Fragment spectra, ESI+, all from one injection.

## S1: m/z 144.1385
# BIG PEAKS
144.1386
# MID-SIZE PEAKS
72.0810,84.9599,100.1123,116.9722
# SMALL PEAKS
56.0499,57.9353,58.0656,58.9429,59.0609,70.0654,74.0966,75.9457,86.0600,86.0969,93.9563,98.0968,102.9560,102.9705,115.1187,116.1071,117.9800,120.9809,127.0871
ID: Composition C8H18NO+; not identified further. Confidence 0.91. Observed at 27 s.
Fragment ions: 144.1386 = C8H18NO+ (precursor); 116.1071 = C6H14NO+ loss of C2H4; 100.1123 = C6H14N+ loss of C2H4O; 98.0968 = C6H12N+ loss of C2H6O; 86.0969 = C5H12N+ loss of C3H6O; 86.0600 = C4H8NO+ loss of C4H10; 74.0966 = C4H12N+ loss of C4H6O; 72.0810 = C4H10N+ loss of C4H8O; 70.0654 = C4H8N+ loss of C4H10O; 58.0656 = C3H8N+ loss of C5H10O; 56.0499 = C3H6N+ loss of C5H12O

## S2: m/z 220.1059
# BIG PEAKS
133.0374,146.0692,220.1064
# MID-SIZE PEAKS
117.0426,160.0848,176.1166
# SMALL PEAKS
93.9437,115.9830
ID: Likely formula C9H15N3O2 ([M+Na]+, ion C9H15N3NaO2+). Likely class: Carboxylic acids and derivatives. Confidence 0.98. Observed at 72 s.
Fragment ions: 220.1064 = C9H15N3NaO2+ (precursor); 176.1166 = C8H15N3Na+ loss of CO2; 160.0848 = C7H11N3Na+ loss of C2H4O2; 146.0692 = C6H9N3Na+ loss of C3H6O2; 133.0374 = C5H6N2NaO+ loss of C4H9NO; 117.0426 = C5H6N2Na+
Structure candidates for C9H15N3O2 [M+Na]+, most likely first: Hercynine, C[N+](C)(C)C(Cc1cnc[nH]1)C(=O)[O-] (0.35); 2-[ethyl(methyl)amino]-3-(1H-imidazol-5-yl)propanoic acid, CCN(C)C(Cc1cnc[nH]1)C(=O)O (0.10); something else (0.55)

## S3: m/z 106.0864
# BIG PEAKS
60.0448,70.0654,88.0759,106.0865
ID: Diethanolamine, OCCNCCO; C4H11NO2, [M+H]+. No standard was run. Likely class: Organonitrogen compounds. Confidence 0.92. Observed at 75 s.
Fragment ions: 106.0865 = C4H12NO2+ (precursor); 88.0759 = C4H10NO+ loss of H2O; 70.0654 = C4H8N+ loss of 2 H2O; 60.0448 = C2H6NO+ loss of C2H6O
Structure candidates for C4H11NO2 [M+H]+, most likely first: Diethanolamine, OCCNCCO (0.92); something else (0.08)

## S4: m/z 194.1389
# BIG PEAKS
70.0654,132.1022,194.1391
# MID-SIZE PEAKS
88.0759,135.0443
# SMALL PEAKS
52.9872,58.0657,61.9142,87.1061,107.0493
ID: Likely formula C8H19NO4 ([M+H]+, ion C8H20NO4+). Confidence 0.99. Observed at 91 s.
Fragment ions: 194.1391 = C8H20NO4+ (precursor); 132.1022 = C6H14NO2+ loss of C2H6O2; 88.0759 = C4H10NO+; 70.0654 = C4H8N+; 58.0657 = C3H8N+
Structure candidates for C8H19NO4 [M+H]+, most likely first: 2-[2-(2-hydroxyethoxy)ethyl-(2-hydroxyethyl)amino]ethanol, OCCOCCN(CCO)CCO (0.16); 2-[2-[2-(2-hydroxyethoxy)ethylamino]ethoxy]ethanol, OCCOCCNCCOCCO (0.08); something else (0.76)

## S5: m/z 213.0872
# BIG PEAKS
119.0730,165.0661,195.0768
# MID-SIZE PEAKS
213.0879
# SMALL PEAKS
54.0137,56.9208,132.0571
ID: NC(CO)C(O)c1ccc([N+](=O)[O-])cc1; C9H12N2O4, [M+H]+. No standard was run. Likely class: Benzene and substituted derivatives. Confidence 0.98. Observed at 276 s.
Fragment ions: 213.0879 = C9H13N2O4+ (precursor); 195.0768 = C9H11N2O3+ loss of H2O; 165.0661 = C8H9N2O2+ loss of CH4O2; 119.0730 = C8H9N+•
Structure candidates for C9H12N2O4 [M+H]+, most likely first: NC(CO)C(O)c1ccc([N+](=O)[O-])cc1 (0.98); something else (0.02)

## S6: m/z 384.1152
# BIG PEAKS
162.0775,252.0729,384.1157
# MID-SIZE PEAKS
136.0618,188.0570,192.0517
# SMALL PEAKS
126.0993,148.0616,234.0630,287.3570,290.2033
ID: Putatively S-N6-succinyladenosine (C14H17N5O8, [M+H]+): O=C(O)CC(Nc1ncnc2c1ncn2C1OC(CO)C(O)C1O)C(=O)O. Observed at 307 s.
Fragment ions: 384.1157 = C14H18N5O8+ (precursor); 252.0729 = C9H10N5O4+ from *n1cnc2c(NC(CC(=O)O)C(=O)O)ncnc21; 234.0630 = C9H8N5O3+; 192.0517 = C7H6N5O2+; 188.0570 = C8H6N5O+; 162.0775 = C7H8N5+; 136.0618 = C5H6N5+ protonated adenine

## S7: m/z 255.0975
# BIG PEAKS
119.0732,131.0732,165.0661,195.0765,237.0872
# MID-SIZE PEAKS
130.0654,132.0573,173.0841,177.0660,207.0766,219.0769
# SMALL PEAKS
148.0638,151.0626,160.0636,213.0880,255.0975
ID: Composition C11H15N2O5+; not identified further. Likely class: Benzene and substituted derivatives. Confidence 1.00. Observed at 435 s.
Fragment ions: 255.0975 = C11H15N2O5+ (precursor); 237.0872 = C11H13N2O4+ loss of H2O; 219.0769 = C11H11N2O3+ loss of 2 H2O; 207.0766 = C10H11N2O3+ loss of CH4O2; 195.0765 = C9H11N2O3+ loss of C2H4O2; 177.0660 = C9H9N2O2+ loss of C2H6O3; 165.0661 = C8H9N2O2+ loss of C3H6O3; 132.0573 = C9H8O+•; 131.0732 = C9H9N+•; 130.0654 = C9H8N+; 119.0732 = C8H9N+•

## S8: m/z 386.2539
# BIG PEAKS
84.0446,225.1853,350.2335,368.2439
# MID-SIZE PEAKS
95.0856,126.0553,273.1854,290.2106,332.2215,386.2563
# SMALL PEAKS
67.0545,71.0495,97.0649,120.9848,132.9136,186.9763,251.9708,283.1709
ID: Composition C20H36NO6+; not identified further. Confidence 0.99. Observed at 921 s.
Fragment ions: 386.2563 = C20H36NO6+ (precursor); 368.2439 = C20H34NO5+ loss of H2O; 350.2335 = C20H32NO4+ loss of 2 H2O; 273.1854 = C18H25O2+; 225.1853 = C14H25O2+; 126.0553 = C6H8NO2+; 97.0649 = C6H9O+; 95.0856 = C7H11+; 84.0446 = C4H6NO+; 71.0495 = C4H7O+; 67.0545 = C5H7+

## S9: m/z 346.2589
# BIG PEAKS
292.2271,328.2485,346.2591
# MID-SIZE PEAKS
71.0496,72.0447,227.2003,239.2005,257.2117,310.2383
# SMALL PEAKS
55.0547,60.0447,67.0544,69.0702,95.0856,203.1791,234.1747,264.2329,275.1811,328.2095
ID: Likely formula C18H35NO5 ([M+H]+, ion C18H36NO5+). Likely class: Pyrrolidines. Confidence 0.94. Observed at 947 s.
Fragment ions: 346.2591 = C18H36NO5+ (precursor); 328.2485 = C18H34NO4+ loss of H2O; 310.2383 = C18H32NO3+ loss of 2 H2O; 292.2271 = C18H30NO2+ loss of 3 H2O; 257.2117 = C15H29O3+ loss of C3H7NO2; 239.2005 = C15H27O2+; 227.2003 = C14H27O2+; 72.0447 = C3H6NO+; 71.0496 = C4H7O+
Structure candidates for C18H35NO5 [M+H]+, most likely first: Broussonetine D, O=C(CCCCO)CCCCCCCCC1NC(CO)C(O)C1O (0.20); Broussonetine C, O=C(CCCO)CCCCCCCCCC1NC(CO)C(O)C1O (0.17); CCCC(=O)CCCCCCCCC(O)C1NC(CO)C(O)C1O (in silico) (0.03); something else (0.60)

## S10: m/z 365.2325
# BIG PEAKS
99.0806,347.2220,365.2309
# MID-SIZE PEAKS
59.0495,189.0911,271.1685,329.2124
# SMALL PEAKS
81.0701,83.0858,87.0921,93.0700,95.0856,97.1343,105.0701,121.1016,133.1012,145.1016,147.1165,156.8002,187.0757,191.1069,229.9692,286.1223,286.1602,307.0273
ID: Composition C21H33O5+; not identified further. Confidence 0.97. Observed at 965 s.
Fragment ions: 365.2309 = C21H33O5+ (precursor); 347.2220 = C21H31O4+ loss of H2O; 329.2124 = C21H29O3+ loss of 2 H2O; 191.1069 = C12H15O2+; 189.0911 = C12H13O2+; 187.0757 = C12H11O2+; 147.1165 = C11H15+; 145.1016 = C11H13+; 133.1012 = C10H13+; 105.0701 = C8H9+; 99.0806 = C6H11O+; 95.0856 = C7H11+; 93.0700 = C7H9+; 83.0858 = C6H11+; 81.0701 = C6H9+; 59.0495 = C3H7O+
Structure candidates for C21H32O5 [M+H]+, most likely first: Phellinignincisterol B, CC(C=CC(C)(O)C(C)(C)O)C1CCC2(O)C3=CC(=O)OC3CCC12C (0.13); Tetrahydrocortisone, CC12CCC(O)CC1CCC1C2C(=O)CC2(C)C1CCC2(O)C(=O)CO (0.04); something else (0.83)

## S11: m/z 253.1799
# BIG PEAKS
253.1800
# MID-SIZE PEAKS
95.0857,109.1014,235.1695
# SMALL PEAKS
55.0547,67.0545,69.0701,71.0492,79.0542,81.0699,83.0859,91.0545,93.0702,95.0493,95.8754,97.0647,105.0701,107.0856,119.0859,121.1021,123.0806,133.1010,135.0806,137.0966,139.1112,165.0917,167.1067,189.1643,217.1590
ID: Composition C15H25O3+; not identified further. Confidence 1.00. Observed at 965 s.
Fragment ions: 253.1800 = C15H25O3+ (precursor); 235.1695 = C15H23O2+ loss of H2O; 217.1590 = C15H21O+ loss of 2 H2O; 189.1643 = C14H21+ loss of CH2O2 + H2O; 167.1067 = C10H15O2+ loss of C5H10O; 165.0917 = C10H13O2+ loss of C5H12O; 139.1112 = C9H15O+; 137.0966 = C9H13O+; 135.0806 = C9H11O+; 133.1010 = C10H13+; 123.0806 = C8H11O+; 121.1021 = C9H13+; 119.0859 = C9H11+; 109.1014 = C8H13+; 107.0856 = C8H11+; 105.0701 = C8H9+; 97.0647 = C6H9O+; 95.0857 = C7H11+; 95.0493 = C6H7O+; 93.0702 = C7H9+; 91.0545 = C7H7+; 83.0859 = C6H11+; 81.0699 = C6H9+; 79.0542 = C6H7+; 71.0492 = C4H7O+; 69.0701 = C5H9+; 67.0545 = C5H7+; 55.0547 = C4H7+

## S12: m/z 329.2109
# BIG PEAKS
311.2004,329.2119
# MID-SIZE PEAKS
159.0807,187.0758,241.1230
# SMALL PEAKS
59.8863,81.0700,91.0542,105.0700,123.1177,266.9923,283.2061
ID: Composition C21H29O3+; not identified further. Confidence 0.96. Observed at 980 s.
Fragment ions: 329.2119 = C21H29O3+ (precursor); 311.2004 = C21H27O2+ loss of H2O; 283.2061 = C20H27O+ loss of CH2O2; 241.1230 = C16H17O2+ loss of C5H12O; 187.0758 = C12H11O2+; 159.0807 = C11H11O+; 123.1177 = C9H15+; 105.0700 = C8H9+; 91.0542 = C7H7+; 81.0700 = C6H9+

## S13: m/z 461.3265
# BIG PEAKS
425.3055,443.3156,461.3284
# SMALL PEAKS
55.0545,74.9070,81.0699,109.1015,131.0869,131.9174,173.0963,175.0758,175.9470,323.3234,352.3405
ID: Composition C28H45O5+; not identified further. Confidence 0.97. Observed at 986 s.
Fragment ions: 461.3284 = C28H45O5+ (precursor); 443.3156 = C28H43O4+ loss of H2O; 425.3055 = C28H41O3+ loss of 2 H2O; 175.0758 = C11H11O2+; 173.0963 = C12H13O+; 109.1015 = C8H13+; 81.0699 = C6H9+; 55.0545 = C4H7+

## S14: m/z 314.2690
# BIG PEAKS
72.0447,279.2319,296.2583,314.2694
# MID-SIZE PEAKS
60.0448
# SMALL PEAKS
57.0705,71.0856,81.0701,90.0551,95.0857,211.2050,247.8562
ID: Composition C18H36NO3+; not identified further. Confidence 0.99. Observed at 992 s.
Fragment ions: 314.2694 = C18H36NO3+ (precursor); 296.2583 = C18H34NO2+ loss of H2O; 279.2319 = C18H31O2+ loss of H2O + NH3; 95.0857 = C7H11+; 90.0551 = C3H8NO2+; 81.0701 = C6H9+; 72.0447 = C3H6NO+; 71.0856 = C5H11+; 60.0448 = C2H6NO+; 57.0705 = C4H9+

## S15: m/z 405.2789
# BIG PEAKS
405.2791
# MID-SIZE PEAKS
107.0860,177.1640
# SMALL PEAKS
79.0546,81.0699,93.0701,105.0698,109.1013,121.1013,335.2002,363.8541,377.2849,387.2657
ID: Composition C28H37O2+; not identified further. Confidence 0.96. Observed at 1000 s.
Fragment ions: 405.2791 = C28H37O2+ (precursor); 377.2849 = C27H37O+ loss of CO; 177.1640 = C13H21+; 121.1013 = C9H13+; 109.1013 = C8H13+; 107.0860 = C8H11+; 105.0698 = C8H9+; 93.0701 = C7H9+; 81.0699 = C6H9+; 79.0546 = C6H7+

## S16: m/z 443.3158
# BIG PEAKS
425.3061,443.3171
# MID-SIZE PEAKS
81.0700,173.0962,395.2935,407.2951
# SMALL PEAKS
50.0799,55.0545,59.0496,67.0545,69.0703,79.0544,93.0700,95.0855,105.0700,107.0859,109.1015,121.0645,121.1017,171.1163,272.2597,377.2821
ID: Composition C28H43O4+; not identified further. Confidence 1.00. Observed at 1009 s.
Fragment ions: 443.3171 = C28H43O4+ (precursor); 425.3061 = C28H41O3+ loss of H2O; 407.2951 = C28H39O2+ loss of 2 H2O; 173.0962 = C12H13O+; 171.1163 = C13H15+; 121.1017 = C9H13+; 121.0645 = C8H9O+; 109.1015 = C8H13+; 107.0859 = C8H11+; 105.0700 = C8H9+; 95.0855 = C7H11+; 93.0700 = C7H9+; 81.0700 = C6H9+; 79.0544 = C6H7+; 69.0703 = C5H9+; 67.0545 = C5H7+; 59.0496 = C3H7O+; 55.0545 = C4H7+

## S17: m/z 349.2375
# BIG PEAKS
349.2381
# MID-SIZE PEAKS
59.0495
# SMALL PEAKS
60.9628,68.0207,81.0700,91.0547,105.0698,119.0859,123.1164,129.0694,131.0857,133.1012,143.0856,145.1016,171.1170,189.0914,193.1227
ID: Composition C21H33O4+; not identified further. Confidence 0.99. Observed at 1012 s.
Fragment ions: 349.2381 = C21H33O4+ (precursor); 193.1227 = C12H17O2+; 189.0914 = C12H13O2+; 171.1170 = C13H15+; 145.1016 = C11H13+; 143.0856 = C11H11+; 133.1012 = C10H13+; 131.0857 = C10H11+; 129.0694 = C10H9+; 123.1164 = C9H15+; 119.0859 = C9H11+; 105.0698 = C8H9+; 91.0547 = C7H7+; 81.0700 = C6H9+; 59.0495 = C3H7O+

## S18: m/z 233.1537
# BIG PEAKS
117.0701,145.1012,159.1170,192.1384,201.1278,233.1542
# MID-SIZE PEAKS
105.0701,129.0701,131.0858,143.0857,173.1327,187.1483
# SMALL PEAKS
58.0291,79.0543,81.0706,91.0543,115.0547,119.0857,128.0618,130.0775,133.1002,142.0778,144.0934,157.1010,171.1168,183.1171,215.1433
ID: Composition C15H21O2+; not identified further. Confidence 1.00. Observed at 1014 s.
Fragment ions: 233.1542 = C15H21O2+ (precursor); 215.1433 = C15H19O+ loss of H2O; 201.1278 = C14H17O+ loss of CH4O; 187.1483 = C14H19+ loss of CH2O2; 183.1171 = C14H15+ loss of CH6O2; 173.1327 = C13H17+ loss of C2H4O2; 171.1168 = C13H15+ loss of C2H6O2; 159.1170 = C12H15+ loss of C3H6O2; 157.1010 = C12H13+ loss of C3H8O2; 145.1012 = C11H13+ loss of C4H8O2; 143.0857 = C11H11+ loss of C4H10O2; 131.0858 = C10H11+; 129.0701 = C10H9+; 119.0857 = C9H11+; 117.0701 = C9H9+; 115.0547 = C9H7+; 105.0701 = C8H9+; 91.0543 = C7H7+; 81.0706 = C6H9+; 79.0543 = C6H7+

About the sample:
Organism or sample type: Camellia sinensis
Instrument: Thermo Q-Exactive Focus
Material: dark tea leaves
Dataset: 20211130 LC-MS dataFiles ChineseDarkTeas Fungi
